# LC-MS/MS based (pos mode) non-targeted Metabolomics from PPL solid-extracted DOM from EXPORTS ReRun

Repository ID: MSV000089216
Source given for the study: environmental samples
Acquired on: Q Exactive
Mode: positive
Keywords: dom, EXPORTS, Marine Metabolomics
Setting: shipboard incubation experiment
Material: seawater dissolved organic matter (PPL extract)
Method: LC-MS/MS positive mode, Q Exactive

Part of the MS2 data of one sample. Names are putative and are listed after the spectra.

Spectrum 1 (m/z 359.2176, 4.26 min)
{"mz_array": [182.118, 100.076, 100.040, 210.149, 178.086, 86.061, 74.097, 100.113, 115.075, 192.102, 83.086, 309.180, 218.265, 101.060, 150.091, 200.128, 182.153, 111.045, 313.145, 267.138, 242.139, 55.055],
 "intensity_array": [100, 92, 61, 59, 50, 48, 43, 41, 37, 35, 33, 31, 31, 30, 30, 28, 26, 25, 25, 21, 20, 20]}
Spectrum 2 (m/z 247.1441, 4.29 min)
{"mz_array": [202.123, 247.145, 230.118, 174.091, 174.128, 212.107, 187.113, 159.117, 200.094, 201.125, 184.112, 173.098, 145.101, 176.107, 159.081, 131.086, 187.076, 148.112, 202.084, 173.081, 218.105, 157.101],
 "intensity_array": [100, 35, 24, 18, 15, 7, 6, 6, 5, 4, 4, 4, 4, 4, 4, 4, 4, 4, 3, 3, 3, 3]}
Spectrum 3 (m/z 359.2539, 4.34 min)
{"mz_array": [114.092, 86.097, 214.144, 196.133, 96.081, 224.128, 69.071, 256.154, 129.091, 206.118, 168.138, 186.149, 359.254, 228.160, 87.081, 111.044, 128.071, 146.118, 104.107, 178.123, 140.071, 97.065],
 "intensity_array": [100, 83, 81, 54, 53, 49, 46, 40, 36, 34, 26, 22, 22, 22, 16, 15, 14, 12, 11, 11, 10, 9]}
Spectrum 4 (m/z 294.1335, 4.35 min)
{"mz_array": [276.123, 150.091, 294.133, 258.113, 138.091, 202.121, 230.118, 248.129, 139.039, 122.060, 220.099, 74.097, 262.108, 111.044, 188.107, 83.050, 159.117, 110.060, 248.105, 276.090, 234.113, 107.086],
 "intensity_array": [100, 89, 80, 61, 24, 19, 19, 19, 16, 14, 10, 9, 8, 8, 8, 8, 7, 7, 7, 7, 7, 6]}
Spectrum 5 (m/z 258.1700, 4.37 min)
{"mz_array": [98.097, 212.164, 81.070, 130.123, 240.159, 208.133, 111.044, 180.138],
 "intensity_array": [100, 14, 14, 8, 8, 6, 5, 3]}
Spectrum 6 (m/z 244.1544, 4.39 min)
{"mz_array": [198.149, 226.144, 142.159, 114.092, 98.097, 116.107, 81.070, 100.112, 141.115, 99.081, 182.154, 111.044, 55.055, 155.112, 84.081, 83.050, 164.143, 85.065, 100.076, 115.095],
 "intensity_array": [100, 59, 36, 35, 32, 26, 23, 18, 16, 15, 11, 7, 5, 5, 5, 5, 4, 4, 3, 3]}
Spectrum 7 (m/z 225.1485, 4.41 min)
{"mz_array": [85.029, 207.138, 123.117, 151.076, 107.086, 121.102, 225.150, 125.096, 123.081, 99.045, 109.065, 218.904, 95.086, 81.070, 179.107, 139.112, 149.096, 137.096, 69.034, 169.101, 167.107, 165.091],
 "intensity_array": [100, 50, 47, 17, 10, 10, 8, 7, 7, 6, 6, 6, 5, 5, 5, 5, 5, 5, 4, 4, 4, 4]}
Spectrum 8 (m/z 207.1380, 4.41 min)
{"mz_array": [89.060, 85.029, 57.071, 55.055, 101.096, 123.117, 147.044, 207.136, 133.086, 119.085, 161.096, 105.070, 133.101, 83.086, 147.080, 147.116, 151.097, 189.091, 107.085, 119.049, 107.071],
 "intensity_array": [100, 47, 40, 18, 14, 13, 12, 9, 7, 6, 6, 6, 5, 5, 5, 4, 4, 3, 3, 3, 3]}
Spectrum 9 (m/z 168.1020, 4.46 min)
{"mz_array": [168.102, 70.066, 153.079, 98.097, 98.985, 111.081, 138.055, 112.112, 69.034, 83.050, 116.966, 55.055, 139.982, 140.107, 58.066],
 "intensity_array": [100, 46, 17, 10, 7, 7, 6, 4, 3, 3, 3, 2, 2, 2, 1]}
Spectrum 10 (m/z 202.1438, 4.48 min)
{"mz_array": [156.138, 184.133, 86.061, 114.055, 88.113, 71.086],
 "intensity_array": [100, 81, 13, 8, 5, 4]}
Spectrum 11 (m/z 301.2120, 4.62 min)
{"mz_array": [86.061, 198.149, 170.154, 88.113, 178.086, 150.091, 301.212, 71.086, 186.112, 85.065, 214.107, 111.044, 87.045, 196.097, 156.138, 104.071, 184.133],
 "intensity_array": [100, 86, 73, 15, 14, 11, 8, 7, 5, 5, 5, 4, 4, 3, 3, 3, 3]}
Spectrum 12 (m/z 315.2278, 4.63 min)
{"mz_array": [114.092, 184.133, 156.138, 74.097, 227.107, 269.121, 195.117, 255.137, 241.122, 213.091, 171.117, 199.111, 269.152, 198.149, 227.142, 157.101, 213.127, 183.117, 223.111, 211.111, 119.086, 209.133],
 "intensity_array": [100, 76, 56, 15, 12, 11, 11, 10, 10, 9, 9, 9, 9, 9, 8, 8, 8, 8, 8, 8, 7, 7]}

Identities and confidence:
1 (359.2176): Assigned ions: 210.149 C12H20NO2+, 182.118 C10H16NO2+, 178.086 C10H12NO2+, 100.076 C5H10NO+, 100.040 C4H6NO2+, 86.061 C4H8NO+. Ion C17H31N2O6+, likely [M+H]+ of C17H30N2O6; structure open. Estimated probability 0.92.
2 (247.1441): Composition C14H19N2O2+; not identified further.
3 (359.2539): Assigned ions: 214.144 C11H20NO3+, 114.092 C6H12NO+, 86.097 C5H12N+. Composition C18H35N2O5+; not identified further. Estimated probability 0.99.
4 (294.1335): Ion C15H20NO5+, likely [M+H]+ of C15H19NO5; structure open. Estimated probability 0.81.
5 (258.1700): Composition C13H24NO4+; not identified further.
6 (244.1544): Composition C12H22NO4+; not identified further.
7 (225.1485): Composition C13H21O3+; not identified further.
8 (207.1380): Composition C13H19O2+; not identified further. Estimated probability 1.00.
9 (168.1020): Composition C9H14NO2+; not identified further.
10 (202.1438): Fragment formulas: 184.133 C10H18NO2+, 156.138 C9H18NO+, 86.061 C4H8NO+. Ion C10H20NO3+, likely [M+H]+ of C10H19NO3; structure open. Estimated probability 0.99.
Candidates for C10H19NO3 [M+H]+, with the chance of each: 5-oxo-5-(pentylamino)pentanoic acid, CCCCCNC(=O)CCCC(=O)O 0.07; 5-(3-methylbutylamino)-5-oxopentanoic acid, CC(C)CCNC(=O)CCCC(=O)O 0.04; none of these 0.89
11 (301.2120): Composition C15H29N2O4+; not identified further.
12 (315.2278): Ion C16H31N2O4+, likely [M+H]+ of C16H30N2O4; structure open. Estimated probability 0.97.
